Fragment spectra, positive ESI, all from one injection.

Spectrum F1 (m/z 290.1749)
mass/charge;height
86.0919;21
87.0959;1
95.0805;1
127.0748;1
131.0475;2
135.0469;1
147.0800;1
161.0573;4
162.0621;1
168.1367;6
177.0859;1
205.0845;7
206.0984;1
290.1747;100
Level 2: Tetrahydropiperine | C17H23NO3 | [M+H]+ | O=C(CCCCc1ccc2c(c1)OCO2)N1CCCCC1. (Organoheterocyclic compounds / Benzodioxoles). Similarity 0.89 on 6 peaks. It comes off at 236 s.
Annotated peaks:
  290.1747 C17H24NO3+ (precursor)
  205.0845 C12H13O3+ (C5H11N lost)
  168.1367 C10H18NO+ (C7H6O2 lost)
  161.0573 C10H9O2+ (C7H15NO lost)
  147.0800 C10H11O+ (C7H13NO2 lost)
  131.0475 C9H7O+ (C8H17NO2 lost)

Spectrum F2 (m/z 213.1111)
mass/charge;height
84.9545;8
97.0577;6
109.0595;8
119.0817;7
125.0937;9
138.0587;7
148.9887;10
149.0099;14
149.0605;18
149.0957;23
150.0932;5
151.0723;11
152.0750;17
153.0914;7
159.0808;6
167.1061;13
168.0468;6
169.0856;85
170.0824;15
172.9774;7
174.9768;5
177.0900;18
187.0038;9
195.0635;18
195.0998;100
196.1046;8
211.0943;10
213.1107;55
Ion formula C11H17O4+; adduct and structure open. It comes off at 119 s.
Annotated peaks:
  213.1107 C11H17O4+ (precursor)
  195.0998 C11H15O3+ (H2O lost)
  177.0900 C11H13O2+ (2 H2O lost)
  169.0856 C9H13O3+ (C2H4O lost)
  167.1061 C10H15O2+ (CH2O2 lost)
  159.0808 C11H11O+ (3 H2O lost)
  153.0914 C9H13O2+ (C2H4O2 lost)
  149.0957 C10H13O+ (CH2O2 + H2O lost)
  149.0605 C9H9O2+ (C2H8O2 lost)

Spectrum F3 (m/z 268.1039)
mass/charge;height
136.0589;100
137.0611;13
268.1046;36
Adenosine, Nc1ncnc2c1ncn2C1OC(CO)C(O)C1O; C10H13N5O4, [M+H]+. No standard was run. Class: Purine nucleosides. It comes off at 23 s.
Structure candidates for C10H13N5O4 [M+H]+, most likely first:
  Adenosine, Nc1ncnc2c1ncn2C1OC(CO)C(O)C1O 91%
  something else 9%
Annotated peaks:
  268.1046 C10H14N5O4+ (precursor)
  136.0589 C4H10NO4+ (C6H4N4 lost)

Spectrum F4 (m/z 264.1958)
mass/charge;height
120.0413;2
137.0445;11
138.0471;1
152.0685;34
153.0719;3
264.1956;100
C16H26NO2+; most likely C16H25NO2 as [M+H]+. No structure assigned. Class: Benzene and substituted derivatives. It comes off at 294 s.
Structure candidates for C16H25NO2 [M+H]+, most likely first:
  2-ethylhexyl 4-(methylamino)benzoate, CCCCC(CC)COC(=O)c1ccc(NC)cc1 30%
  octan-2-yl 4-(methylamino)benzoate, CCCCCCC(C)OC(=O)c1ccc(NC)cc1 8%
  something else 62%
Annotated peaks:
  264.1956 C16H26NO2+ (precursor)
  152.0685 C8H10NO2+ (C8H16 lost)

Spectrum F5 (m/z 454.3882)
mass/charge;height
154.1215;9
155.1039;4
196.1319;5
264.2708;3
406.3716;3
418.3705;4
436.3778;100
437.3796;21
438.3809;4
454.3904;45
Ion formula C27H52NO4+; adduct and structure open. It comes off at 366 s.
Annotated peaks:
  454.3904 C27H52NO4+ (precursor)
  436.3778 C27H50NO3+ (H2O lost)
  418.3705 C27H48NO2+ (2 H2O lost)
  196.1319 C11H18NO2+
  154.1215 C9H16NO+

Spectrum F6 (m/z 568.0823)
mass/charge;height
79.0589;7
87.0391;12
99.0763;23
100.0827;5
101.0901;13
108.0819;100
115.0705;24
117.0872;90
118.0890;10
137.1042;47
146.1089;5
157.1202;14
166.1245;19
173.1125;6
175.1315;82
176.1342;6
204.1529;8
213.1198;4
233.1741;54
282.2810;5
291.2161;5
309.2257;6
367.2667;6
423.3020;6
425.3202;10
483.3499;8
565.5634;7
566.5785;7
Formula only (level 4): C20H20BrF2N9O4, [M+H]+. It comes off at 402 s.
Annotated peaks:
  146.1089 C6H13FN3+

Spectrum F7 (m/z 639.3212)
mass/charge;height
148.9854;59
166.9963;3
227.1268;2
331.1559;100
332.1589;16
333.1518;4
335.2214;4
Ion formula C28H56NaO10S2+; adduct and structure open. It comes off at 238 s.

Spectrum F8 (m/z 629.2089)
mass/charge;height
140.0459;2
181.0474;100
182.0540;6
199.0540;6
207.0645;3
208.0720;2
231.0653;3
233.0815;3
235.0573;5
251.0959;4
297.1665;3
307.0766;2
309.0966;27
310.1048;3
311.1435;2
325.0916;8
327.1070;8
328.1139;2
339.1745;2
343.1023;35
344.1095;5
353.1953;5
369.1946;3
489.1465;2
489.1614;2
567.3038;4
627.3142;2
C28H37O16+; most likely C28H36O16 as [M+H]+. No structure assigned. Class: Tannins. It comes off at 152 s.
Annotated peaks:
  353.1953 C19H29O6+
  343.1023 C15H19O9+
  327.1070 C15H19O8+
  325.0916 C15H17O8+
  309.0966 C15H17O7+
  235.0573 C12H11O5+
  181.0474 C9H9O4+

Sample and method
Species: Homo sapiens
Mass spectrometer: maXis
Study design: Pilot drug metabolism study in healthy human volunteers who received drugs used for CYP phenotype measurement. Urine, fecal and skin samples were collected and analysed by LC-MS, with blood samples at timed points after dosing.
Sample metadata: clinical group: healthy; material: skin
Dataset: DrugMetabolism
Keywords: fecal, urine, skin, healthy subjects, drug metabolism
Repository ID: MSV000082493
